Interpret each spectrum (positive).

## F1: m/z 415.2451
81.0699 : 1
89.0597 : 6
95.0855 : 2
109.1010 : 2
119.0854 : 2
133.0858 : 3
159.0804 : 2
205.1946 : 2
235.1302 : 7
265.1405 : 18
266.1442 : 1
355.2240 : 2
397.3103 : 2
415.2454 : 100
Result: Ion C23H36NaO5+, likely [M+Na]+ of C23H36O5; structure open. Estimated probability 0.96. Retention 250 s.

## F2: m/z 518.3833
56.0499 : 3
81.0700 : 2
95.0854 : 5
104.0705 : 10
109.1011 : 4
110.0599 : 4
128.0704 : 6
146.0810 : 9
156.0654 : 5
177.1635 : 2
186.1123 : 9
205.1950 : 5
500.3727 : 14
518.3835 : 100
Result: Composition C31H52NO5+; not identified further. Estimated probability 0.97. Retention 250 s.

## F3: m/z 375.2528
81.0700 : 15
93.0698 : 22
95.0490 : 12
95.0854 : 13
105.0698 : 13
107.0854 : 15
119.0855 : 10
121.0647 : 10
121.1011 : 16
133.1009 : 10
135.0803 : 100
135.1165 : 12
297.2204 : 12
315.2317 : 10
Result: Composition C23H35O4+; not identified further. Estimated probability 1.00. Retention 251 s.

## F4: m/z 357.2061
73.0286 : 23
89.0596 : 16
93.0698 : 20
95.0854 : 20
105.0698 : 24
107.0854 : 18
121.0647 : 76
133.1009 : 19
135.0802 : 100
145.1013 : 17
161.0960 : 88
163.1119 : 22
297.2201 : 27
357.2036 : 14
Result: Composition C22H29O4+; not identified further. Estimated probability 1.00. Retention 252 s.

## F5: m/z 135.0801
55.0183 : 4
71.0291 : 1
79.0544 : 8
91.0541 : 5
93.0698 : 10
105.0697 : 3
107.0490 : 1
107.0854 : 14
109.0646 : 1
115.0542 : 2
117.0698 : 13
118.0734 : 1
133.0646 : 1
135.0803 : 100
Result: Composition C9H11O+; not identified further. May be an in-source fragment. Estimated probability 1.00. May be an in-source fragment of F3. Retention 252 s.

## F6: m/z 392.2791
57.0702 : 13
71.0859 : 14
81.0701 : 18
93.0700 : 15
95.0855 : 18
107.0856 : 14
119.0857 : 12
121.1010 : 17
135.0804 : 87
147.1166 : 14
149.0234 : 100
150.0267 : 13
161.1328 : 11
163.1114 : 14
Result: Composition C23H38NO4+; not identified further. Estimated probability 0.99. Retention 254 s.

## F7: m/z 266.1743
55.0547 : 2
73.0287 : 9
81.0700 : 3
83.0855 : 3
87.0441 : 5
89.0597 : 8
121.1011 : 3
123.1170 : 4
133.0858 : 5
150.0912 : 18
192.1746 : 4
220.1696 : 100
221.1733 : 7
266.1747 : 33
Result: Composition C15H24NO3+; not identified further. Estimated probability 1.00. Retention 255 s.

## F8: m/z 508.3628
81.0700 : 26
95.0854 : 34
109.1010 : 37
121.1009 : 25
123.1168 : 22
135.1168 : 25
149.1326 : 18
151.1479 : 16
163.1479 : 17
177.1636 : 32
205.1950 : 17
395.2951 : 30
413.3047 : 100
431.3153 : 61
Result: Ion C29H50NO6+, likely [M+NH4]+ of C29H46O6; structure open. Estimated probability 0.96. Retention 255 s.

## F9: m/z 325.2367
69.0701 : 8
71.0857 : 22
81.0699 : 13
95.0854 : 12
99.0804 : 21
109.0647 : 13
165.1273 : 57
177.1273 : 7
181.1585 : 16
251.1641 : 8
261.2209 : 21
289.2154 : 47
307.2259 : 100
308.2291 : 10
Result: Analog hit: FA 18:2;O | [M+H]+ | delta +27.9949 | +CO. That gives C19H32O4 ([M+H]+). The scaffold is a hypothesis. Retention 255 s.

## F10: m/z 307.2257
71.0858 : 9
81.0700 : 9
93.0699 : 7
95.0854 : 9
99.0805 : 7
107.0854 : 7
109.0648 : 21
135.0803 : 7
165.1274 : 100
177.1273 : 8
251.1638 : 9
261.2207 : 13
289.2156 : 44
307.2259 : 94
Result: Composition C19H31O3+; not identified further. Estimated probability 1.00. Retention 256 s.

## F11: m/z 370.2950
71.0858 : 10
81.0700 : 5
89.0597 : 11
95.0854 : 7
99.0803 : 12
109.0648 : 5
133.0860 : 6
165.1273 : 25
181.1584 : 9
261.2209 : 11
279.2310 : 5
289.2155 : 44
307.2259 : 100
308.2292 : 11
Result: Ion C21H40NO4+, likely [M+NH4]+ of C21H36O4; structure open. Estimated probability 0.94. Retention 256 s.

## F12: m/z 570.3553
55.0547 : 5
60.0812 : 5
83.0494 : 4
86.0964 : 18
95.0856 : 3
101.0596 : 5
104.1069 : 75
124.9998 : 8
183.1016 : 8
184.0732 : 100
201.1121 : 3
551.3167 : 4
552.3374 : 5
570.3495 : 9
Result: [M+H]+ of LPC 22:5, C30H52NO7P (rule-based lipid annotation). Double-bond position and branching are not determined. Retention 256 s.

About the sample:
Source given for the study: environmental samples
MS platform: Q Exactive
Preparation in this study: C18 reversed-phase UHPLC on a Thermo Q Exactive, positive-mode data-dependent LC-MS/MS.
Sample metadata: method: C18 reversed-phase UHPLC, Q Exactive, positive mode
Project: EMP 500 Metabolomics
